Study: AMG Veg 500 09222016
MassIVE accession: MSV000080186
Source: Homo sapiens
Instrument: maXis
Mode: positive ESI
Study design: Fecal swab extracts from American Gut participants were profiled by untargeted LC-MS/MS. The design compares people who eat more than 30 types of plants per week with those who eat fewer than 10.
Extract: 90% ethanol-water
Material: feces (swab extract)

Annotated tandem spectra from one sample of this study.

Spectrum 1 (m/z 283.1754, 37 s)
above 20% of base peak: [89.0598 [C4H9O2+ (loss of C8H18O5)], 133.0861 [C6H13O3+ (loss of C6H14O4)], 177.1106, 283.1751 [C12H27O7+ precursor]]
below 20%: [195.1188, 107.0705, 239.1488 [C10H23O6+ (loss of C2H4O)], 179.1788, 90.0648, 204.0747]
Interpretation: [M+H]+, C12H26O7, OCCOCCOCCOCCOCCOCCO, Hexaethylene glycol [level 2]

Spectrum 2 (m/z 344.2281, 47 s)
above 20% of base peak: [327.2009 [C14H31O8+ (loss of NH3)], 133.0859 [C6H13O3+], 177.1119 [C8H17O4+ (loss of C6H17NO4)], 89.0595 [C4H9O2+], 328.2010]
below 20%: [283.1775, 221.1373, 239.0284, 284.1779, 194.0190]
Interpretation: [M+NH4]+ of C14H30O8: heptaethylene glycol, OCCOCCOCCOCCOCCOCCOCCO, or an isomer much like it.
Structure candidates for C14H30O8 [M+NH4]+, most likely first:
  heptaethylene glycol, OCCOCCOCCOCCOCCOCCOCCO 46%
  other 54%

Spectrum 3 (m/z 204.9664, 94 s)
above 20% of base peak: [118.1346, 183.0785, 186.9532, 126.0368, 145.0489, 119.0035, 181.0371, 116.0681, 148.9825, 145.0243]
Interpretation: No annotation.
